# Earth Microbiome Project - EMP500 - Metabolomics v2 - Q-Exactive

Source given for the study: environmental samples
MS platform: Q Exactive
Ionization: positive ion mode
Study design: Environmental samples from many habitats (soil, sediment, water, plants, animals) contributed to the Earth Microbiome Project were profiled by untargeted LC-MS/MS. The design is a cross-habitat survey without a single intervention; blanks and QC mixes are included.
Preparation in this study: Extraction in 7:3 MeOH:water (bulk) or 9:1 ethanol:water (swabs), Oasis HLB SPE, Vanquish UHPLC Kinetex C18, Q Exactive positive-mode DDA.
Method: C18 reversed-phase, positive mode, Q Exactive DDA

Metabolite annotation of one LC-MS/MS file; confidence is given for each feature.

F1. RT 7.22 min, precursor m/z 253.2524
Dominant (over 60%): m/z 57.0703 [C4H9+],71.0857 [C5H11+],81.0700 [C6H9+],141.1272 [C9H17O+]
Major (25 to 60%): m/z 67.0545 [C5H7+],95.0855 [C7H11+],109.1011 [C8H13+],123.1166,253.2523 [C17H33O+ (precursor)]
Minor (5 to 25%): m/z 55.0547 [C4H7+],69.0701 [C5H9+],83.0856 [C6H11+],97.1011 [C7H13+],235.2417 [C17H31+ (H2O lost)]
Interpretation: Ion formula C17H33O+; adduct and structure open.

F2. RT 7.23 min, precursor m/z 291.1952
Dominant (over 60%): m/z 165.0909 [C10H13O2+]
Major (25 to 60%): m/z 67.0545 [C5H7+],79.0543 [C6H7+],81.0701 [C6H9+],93.0699 [C7H9+],107.0855 [C8H11+],109.1012 [C8H13+],121.1011,291.1954 [C18H27O3+ (precursor)]
Minor (5 to 25%): m/z 95.0854 [C7H11+],135.0803 [C9H11O+],135.1166,149.1322,245.1891
Interpretation: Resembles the [M+H]+ spectrum of FA 18:4 (m/z 277.2162); the precursor differs by +O -H2. (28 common, 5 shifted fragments) So [M+H]+ of C18H26O3. Probably CH2 oxidized to a carbonyl; the site is not known. The scaffold is a hypothesis.

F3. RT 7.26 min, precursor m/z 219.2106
Dominant (over 60%): m/z 121.1010,135.1166,219.2105 [C16H27+ (precursor)]
Major (25 to 60%): m/z 81.0699 [C6H9+],93.0698 [C7H9+],95.0854 [C7H11+],107.0854 [C8H11+],149.1324,163.1479 [C12H19+ (C4H8 lost)]
Minor (5 to 25%): m/z 67.0545 [C5H7+],69.0701 [C5H9+],79.0543 [C6H7+],109.1011 [C8H13+],123.1166
Interpretation: Ion formula C16H27+; adduct and structure open.

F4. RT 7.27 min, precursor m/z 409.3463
Dominant (over 60%): m/z 95.0855 [C7H11+],203.1795 [C15H23+],409.3474 [C29H45O+ (precursor)]
Major (25 to 60%): m/z 81.0700 [C6H9+],107.0854 [C8H11+],109.1012 [C8H13+],121.1011,149.1325,163.1480 [C12H19+],169.0260,177.1635 [C13H21+],187.1481 [C14H19+],189.1636 [C14H21+],391.3360 [C29H43+ (H2O lost)]
Interpretation: Ion formula C29H45O+; adduct and structure open.

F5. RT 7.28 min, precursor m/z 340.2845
Dominant (over 60%): m/z 340.2843 [C20H38NO3+ (precursor)]
Major (25 to 60%): m/z 60.0448 [C2H6NO+]
Minor (5 to 25%): m/z 55.0547 [C4H7+],69.0701 [C5H9+],81.0700 [C6H9+],83.0856 [C6H11+],95.0854 [C7H11+],97.1011 [C7H13+],109.1011 [C8H13+],133.1009,142.1588 [C9H20N+],263.2368 [C18H31O+ (C2H7NO2 lost)],280.2632 [C18H34NO+ (C2H4O2 lost)],298.2737 [C18H36NO2+ (C2H2O lost)]
Interpretation: C20H38NO3+; most likely C20H37NO3 as [M+H]+. No structure assigned.

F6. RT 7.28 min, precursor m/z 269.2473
Dominant (over 60%): m/z 69.0702 [C5H9+],81.0700 [C6H9+],83.0856 [C6H11+],95.0855 [C7H11+],97.1011 [C7H13+],121.1010,135.1166,149.1323,219.2106 [C16H27+ (CH6O2 lost)],237.2211 [C16H29O+ (CH4O lost)]
Major (25 to 60%): m/z 57.0703 [C4H9+],93.0698 [C7H9+],107.0854 [C8H11+],109.1011 [C8H13+]
Interpretation: Ion formula C17H33O2+; adduct and structure open.
Chance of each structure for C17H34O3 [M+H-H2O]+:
  methyl 7-hydroxyhexadecanoate, CCCCCCCCCC(O)CCCCCC(=O)OC: 0.07
  methyl 10-hydroxyhexadecanoate, CCCCCCC(O)CCCCCCCCC(=O)OC: 0.07
  methyl 8-hydroxyhexadecanoate, CCCCCCCCC(O)CCCCCCC(=O)OC: 0.06
  methyl 6-hydroxyhexadecanoate, CCCCCCCCCCC(O)CCCCC(=O)OC: 0.05
  methyl 9-hydroxyhexadecanoate, CCCCCCCC(O)CCCCCCCC(=O)OC: 0.03
  none of these: 0.72

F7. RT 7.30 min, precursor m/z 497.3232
Dominant (over 60%): m/z 155.0102 [C3H8O5P+]
Major (25 to 60%): m/z 98.9841 [H4O4P+]
Minor (5 to 25%): m/z 83.0855 [C6H11+],97.1011 [C7H13+],173.0208 [C3H10O6P+],229.0469 [C6H14O7P+]
Trace (up to 5%): m/z 57.0339 [C3H5O+],57.0703 [C4H9+],69.0701 [C5H9+],71.0857 [C5H11+],81.0700,85.1012,95.0854,111.1168
Interpretation: [M+H]+ of LPG O-18:1, C24H49O8P.

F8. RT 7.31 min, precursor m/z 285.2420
Dominant (over 60%): m/z 69.0701 [C5H9+],81.0700 [C6H9+],83.0856 [C6H11+],95.0854 [C7H11+],97.1011 [C7H13+],121.1010,135.1166
Major (25 to 60%): m/z 55.0547 [C4H7+],67.0545 [C5H7+],109.1010 [C8H13+],133.1010,147.1166,217.1950 [C16H25+ (CH8O3 lost)],235.2054 [C16H27O+ (CH6O2 lost)]
Interpretation: Ion formula C17H33O3+; adduct and structure open.

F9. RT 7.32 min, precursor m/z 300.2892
Dominant (over 60%): m/z 62.0604 [C2H8NO+]
Minor (5 to 25%): m/z 57.0703 [C4H9+],71.0857 [C5H11+],283.2628 [C18H35O2+ (NH3 lost)],300.2894 [C18H38NO2+ (precursor)]
Trace (up to 5%): m/z 67.0545 [C5H7+],69.0702 [C5H9+],81.0699 [C6H9+],83.0857 [C6H11+],85.1012 [C6H13+],95.0855 [C7H11+],97.1011 [C7H13+],109.1010 [C8H13+],282.2792 [C18H36NO+ (H2O lost)]
Interpretation: C18H37NO2, seen as [M+H]+. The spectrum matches Palmitoylethanolamide, CCCCCCCCCCCCCCCC(=O)NCCO (MSI level 2). Branching and double-bond position are not determined by this spectrum.

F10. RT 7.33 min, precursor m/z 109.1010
Dominant (over 60%): m/z 67.0545 [C5H7+ (C3H6 lost)],109.1011 [C8H13+ (precursor)]
Minor (5 to 25%): m/z 55.0547 [C4H7+ (C4H6 lost)],81.0700 [C6H9+ (C2H4 lost)],87.0040
Trace (up to 5%): m/z 65.0389,67.9352,69.0701,77.9990,79.0543 [C6H7+ (C2H6 lost)],86.0063,96.0091,107.0854
Interpretation: Ion formula C8H13+; adduct and structure open.

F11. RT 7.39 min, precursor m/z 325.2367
Dominant (over 60%): m/z 81.0700 [C6H9+],293.2116 [C18H29O3+ (CH4O lost)]
Major (25 to 60%): m/z 55.0548 [C4H7+],67.0545 [C5H7+],69.0701 [C5H9+],71.0857 [C5H11+],79.0544 [C6H7+],93.0699 [C7H9+],95.0854 [C7H11+],107.0856 [C8H11+],109.1013 [C8H13+],125.0959 [C8H13O+],133.1009,275.2002 [C18H27O2+ (CH6O2 lost)]
Interpretation: C19H33O4+; most likely C19H32O4 as [M+H]+. No structure assigned.

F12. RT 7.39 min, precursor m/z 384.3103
Dominant (over 60%): m/z 120.0655 [C4H10NO3+]
Major (25 to 60%): m/z 74.0602 [C3H8NO+],102.0549 [C4H8NO2+]
Minor (5 to 25%): m/z 56.0500 [C3H6N+],95.0853 [C7H11+]
Trace (up to 5%): m/z 69.0701 [C5H9+],81.0699 [C6H9+],83.0859 [C6H11+],84.0444 [C4H6NO+],93.0697 [C7H9+],105.0698,121.1010,149.1323,366.2979
Interpretation: [M+H]+ of FA 18:1 amide of threonine, C22H41NO4; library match, given at the level the spectrum supports. Alternative with the same formula: FA 18:1 amide of homoserine.

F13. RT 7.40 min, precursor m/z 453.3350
Dominant (over 60%): m/z 95.0490 [C6H7O+],95.0855 [C7H11+],109.1012 [C8H13+],119.0854 [C9H11+],243.2104 [C18H27+],453.3364 [C30H45O3+ (precursor)]
Major (25 to 60%): m/z 107.0854 [C8H11+],121.1011,133.1012,135.1164,159.1170 [C12H15+],163.1478 [C12H19+],189.1631 [C14H21+],435.3255 [C30H43O2+ (H2O lost)]
Interpretation: Ion formula C30H45O3+; adduct and structure open.

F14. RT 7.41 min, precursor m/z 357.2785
Dominant (over 60%): m/z 357.2785 [C24H37O2+ (precursor)]
Major (25 to 60%): m/z 111.0803 [C7H11O+]
Minor (5 to 25%): m/z 81.0699 [C6H9+],95.0854 [C7H11+],97.0647 [C6H9O+],105.0334 [C7H5O+],107.0855 [C8H11+],109.1011 [C8H13+],121.1011,135.1167
Trace (up to 5%): m/z 123.1167,133.1011,147.1169,149.1328
Interpretation: Ion formula C24H37O2+; adduct and structure open.
Chance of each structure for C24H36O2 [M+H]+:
  CC(=O)C1CCC2(C)C3CC=C4C(C)(C)C(=O)CCC4(C)C3CCC12C: 0.11
  CC(=O)C1CCC2(C)C3CC=C4C(CCC(=O)C4(C)C)C3(C)CCC12C (in silico): 0.03
  none of these: 0.86

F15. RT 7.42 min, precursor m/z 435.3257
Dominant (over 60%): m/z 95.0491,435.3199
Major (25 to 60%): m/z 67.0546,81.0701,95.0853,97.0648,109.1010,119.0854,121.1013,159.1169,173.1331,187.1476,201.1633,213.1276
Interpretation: Unassigned.

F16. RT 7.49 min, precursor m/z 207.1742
Dominant (over 60%): m/z 189.1635 [C14H21+ (H2O lost)],207.1742 [C14H23O+ (precursor)]
Major (25 to 60%): m/z 81.0700 [C6H9+],95.0855 [C7H11+],107.0854 [C8H11+],109.1011 [C8H13+ (C6H10O lost)],119.0854 [C9H11+ (C5H12O lost)],133.1010,135.1166,147.1166
Minor (5 to 25%): m/z 93.0698 [C7H9+],105.0698 [C8H9+],121.1010,163.1480 [C12H19+ (C2H4O lost)]
Interpretation: Ion formula C14H23O+; adduct and structure open.

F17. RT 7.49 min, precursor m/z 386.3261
Dominant (over 60%): m/z 326.3049 [C20H40NO2+ (C2H4O2 lost)]
Minor (5 to 25%): m/z 60.0448 [C2H6NO+],88.0756 [C4H10NO+],105.0699 [C8H9+],148.0965 [C6H14NO3+]
Trace (up to 5%): m/z 53.0192,57.0704,70.0654 [C4H8N+],71.0496,81.0701,102.0543,120.0654,368.3190
Interpretation: Ion formula C22H44NO4+; adduct and structure open.

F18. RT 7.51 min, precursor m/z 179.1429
Dominant (over 60%): m/z 81.0700 [C6H9+ (C6H10O lost)],95.0854 [C7H11+ (C5H8O lost)],179.1429 [C12H19O+ (precursor)]
Major (25 to 60%): m/z 67.0545 [C5H7+],79.0543 [C6H7+],91.0542 [C7H7+ (C5H12O lost)],93.0698 [C7H9+ (C5H10O lost)],119.0854 [C9H11+ (C3H8O lost)],161.1323 [C12H17+ (H2O lost)]
Minor (5 to 25%): m/z 83.0492 [C5H7O+ (C7H12 lost)],97.0647 [C6H9O+ (C6H10 lost)],105.0698 [C8H9+ (C4H10O lost)],109.1011 [C8H13+ (C4H6O lost)],133.1011
Interpretation: Ion formula C12H19O+; adduct and structure open.

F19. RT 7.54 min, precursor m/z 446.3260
Dominant (over 60%): m/z 136.0755 [C8H10NO+],165.0545 [C9H9O3+],182.0810 [C9H12NO3+]
Minor (5 to 25%): m/z 119.0489 [C8H7O+],123.0439 [C7H7O2+],147.0439 [C9H7O2+]
Trace (up to 5%): m/z 67.0546,69.0701,81.0699,83.0857,95.0854,109.1013,121.1012,135.1168
Interpretation: Ion formula C27H44NO4+; adduct and structure open.

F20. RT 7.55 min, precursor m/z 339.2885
Dominant (over 60%): m/z 95.0855 [C7H11+],121.1011
Major (25 to 60%): m/z 57.0340 [C3H5O+],67.0545 [C5H7+],81.0700 [C6H9+],83.0856 [C6H11+],93.0698 [C7H9+],109.1011 [C8H13+],135.1166,247.2419 [C18H31+ (C3H8O3 lost)]
Minor (5 to 25%): m/z 69.0701 [C5H9+],75.0442 [C3H7O2+],79.0544 [C6H7+],107.0854 [C8H11+]
Interpretation: C21H39O3+; most likely C21H40O4 as [M+H-H2O]+. No structure assigned.

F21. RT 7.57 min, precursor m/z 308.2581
Dominant (over 60%): m/z 308.2583 [C19H34NO2+ (precursor)]
Minor (5 to 25%): m/z 55.0547 [C4H7+],67.0546 [C5H7+],69.0702 [C5H9+],79.0544 [C6H7+],81.0700 [C6H9+],93.0699 [C7H9+],95.0855 [C7H11+],107.0854 [C8H11+],109.1011 [C8H13+],138.1278 [C9H16N+],151.1117 [C10H15O+],152.1434 [C10H18N+],277.2158 [C18H29O2+ (CH5N lost)]
Interpretation: Ion formula C19H34NO2+; adduct and structure open.

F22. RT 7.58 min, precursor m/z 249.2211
Dominant (over 60%): m/z 249.2210 [C17H29O+ (precursor)]
Major (25 to 60%): m/z 67.0545 [C5H7+],69.0701 [C5H9+],81.0336 [C5H5O+],81.0700 [C6H9+],95.0490 [C6H7O+],95.0854 [C7H11+],151.1116 [C10H15O+ (C7H14 lost)]
Minor (5 to 25%): m/z 55.0547 [C4H7+],79.0543 [C6H7+],93.0699 [C7H9+],107.0854 [C8H11+],121.1009,133.1010
Interpretation: Ion formula C17H29O+; adduct and structure open.

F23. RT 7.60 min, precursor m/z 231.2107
Dominant (over 60%): m/z 231.2106 [C17H27+ (precursor)]
Minor (5 to 25%): m/z 81.0699 [C6H9+],93.0700 [C7H9+],95.0854 [C7H11+],107.0855 [C8H11+],109.1011 [C8H13+],119.0855 [C9H11+],121.1007,133.1011,135.1166,147.1167,149.1319,161.1325 [C12H17+ (C5H10 lost)],175.1487 [C13H19+ (C4H8 lost)]
Interpretation: Ion formula C17H27+; adduct and structure open.

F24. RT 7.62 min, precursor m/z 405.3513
Dominant (over 60%): m/z 213.1636 [C16H21+],405.3511 [C30H45+ (precursor)]
Major (25 to 60%): m/z 95.0855 [C7H11+],109.1011 [C8H13+],159.1167 [C12H15+],187.1480 [C14H19+],201.1635 [C15H21+],227.1792 [C17H23+],241.1949 [C18H25+]
Minor (5 to 25%): m/z 81.0700 [C6H9+],123.1167,145.1010 [C11H13+],171.1167 [C13H15+],253.1948 [C19H25+]
Interpretation: Ion formula C30H45+; adduct and structure open.
Chance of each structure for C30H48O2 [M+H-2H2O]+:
  Ganodermadiol, CC(=CCCC(C)C1CCC2(C)C3=CCC4C(C)(CCC(O)C4(C)C)C3=CCC12C)CO: 0.14
  none of these: 0.86

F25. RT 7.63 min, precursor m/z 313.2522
Dominant (over 60%): m/z 313.2510 [C22H33O+ (precursor)]
Major (25 to 60%): m/z 81.0700 [C6H9+],83.0856 [C6H11+],95.0855 [C7H11+],161.1324 [C12H17+],175.1478 [C13H19+]
Minor (5 to 25%): m/z 69.0701 [C5H9+],107.0854 [C8H11+],109.1012 [C8H13+],119.0855 [C9H11+],145.1010 [C11H13+],159.1165 [C12H15+],173.1321 [C13H17+],201.1635 [C15H21+]
Interpretation: Ion formula C22H33O+; adduct and structure open. Class: Steroids and steroid derivatives.

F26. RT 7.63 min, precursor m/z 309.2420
Dominant (over 60%): m/z 277.2160 [C18H29O2+ (CH4O lost)]
Major (25 to 60%): m/z 67.0545 [C5H7+],69.0702 [C5H9+],79.0543 [C6H7+],81.0700 [C6H9+],93.0699 [C7H9+],95.0491 [C6H7O+],107.0854 [C8H11+],125.0960 [C8H13O+],151.1117 [C10H15O+],161.1324 [C12H17+]
Minor (5 to 25%): m/z 81.0336 [C5H5O+],95.0855 [C7H11+],133.1010
Interpretation: Ion formula C19H33O3+; adduct and structure open.

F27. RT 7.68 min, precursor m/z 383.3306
Dominant (over 60%): m/z 383.3319 [C27H43O+ (precursor)]
Major (25 to 60%): m/z 81.0700 [C6H9+],95.0855 [C7H11+],107.0854 [C8H11+],109.1012 [C8H13+],133.1011,159.1165 [C12H15+],365.3200 [C27H41+ (H2O lost)]
Minor (5 to 25%): m/z 69.0702 [C5H9+],135.1167,145.1012 [C11H13+],147.1167,161.1323 [C12H17+],201.1635 [C15H21+]
Interpretation: Ion formula C27H43O+; adduct and structure open.

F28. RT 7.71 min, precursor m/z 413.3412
Dominant (over 60%): m/z 151.0753 [C9H11O2+]
Major (25 to 60%): m/z 191.1064 [C12H15O2+],413.3384 [C28H45O2+ (precursor)]
Minor (5 to 25%): m/z 69.0701 [C5H9+],81.0700 [C6H9+],83.0856 [C6H11+],95.0855 [C7H11+],97.1011 [C7H13+],109.1011 [C8H13+],123.1168,165.0909 [C10H13O2+],177.0908 [C11H13O2+],189.0910 [C12H13O2+],205.1223 [C13H17O2+]
Interpretation: Ion formula C28H45O2+; adduct and structure open.

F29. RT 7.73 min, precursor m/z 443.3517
Dominant (over 60%): m/z 95.0855 [C7H11+],109.1011 [C8H13+],189.1634 [C14H21+],207.1741 [C14H23O+],221.1900 [C15H25O+]
Major (25 to 60%): m/z 81.0700 [C6H9+],107.0854 [C8H11+],121.1011,123.1167,133.1011,135.1166,147.1167,203.1792 [C15H23+],425.3832
Interpretation: Ion formula C29H47O3+; adduct and structure open.

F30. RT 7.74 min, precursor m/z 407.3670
Dominant (over 60%): m/z 407.3672 [C30H47+ (precursor)]
Major (25 to 60%): m/z 95.0854 [C7H11+],109.1010 [C8H13+]
Minor (5 to 25%): m/z 81.0699 [C6H9+],107.0854 [C8H11+],121.1010,123.1166,133.1010,135.1166,149.1323,161.1323 [C12H17+],163.1480 [C12H19+],175.1481 [C13H19+],189.1636 [C14H21+]
Interpretation: Ion formula C30H47+; adduct and structure open.

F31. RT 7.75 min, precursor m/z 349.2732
Dominant (over 60%): m/z 165.1273 [C11H17O+],317.2473 [C21H33O2+ (CH4O lost)],349.2733 [C22H37O3+ (precursor)]
Major (25 to 60%): m/z 179.1432 [C12H19O+]
Minor (5 to 25%): m/z 69.0701 [C5H9+],81.0700 [C6H9+],93.0700 [C7H9+],95.0854 [C7H11+],109.0648 [C7H9O+],119.0854 [C9H11+],123.0804 [C8H11O+],147.1165,177.1274 [C12H17O+],289.2525 [C20H33O+ (C2H4O2 lost)]
Interpretation: Ion formula C22H37O3+; adduct and structure open.

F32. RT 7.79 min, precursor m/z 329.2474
Dominant (over 60%): m/z 329.2469 [C22H33O2+ (precursor)]
Major (25 to 60%): m/z 95.0856 [C7H11+],109.1010 [C8H13+],121.1012
Minor (5 to 25%): m/z 81.0700 [C6H9+],93.0699 [C7H9+],107.0855 [C8H11+],119.0855 [C9H11+],123.1166,131.0853 [C10H11+],133.1010,135.1167,147.1167,161.1329 [C12H17+]
Interpretation: Ion formula C22H33O2+; adduct and structure open. Class: Fatty Acyls.

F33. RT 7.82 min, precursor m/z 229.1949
Dominant (over 60%): m/z 229.1949 [C17H25+ (precursor)]
Major (25 to 60%): m/z 173.1325 [C13H17+ (C4H8 lost)]
Minor (5 to 25%): m/z 107.0854 [C8H11+],119.0854 [C9H11+],121.1012,133.1012,145.1011 [C11H13+ (C6H12 lost)],159.1165 [C12H15+ (C5H10 lost)],187.1482 [C14H19+ (C3H6 lost)]
Trace (up to 5%): m/z 95.0854 [C7H11+],105.0697 [C8H9+],131.0856 [C10H11+ (C7H14 lost)],135.1166,147.1164
Interpretation: Ion formula C17H25+; adduct and structure open.
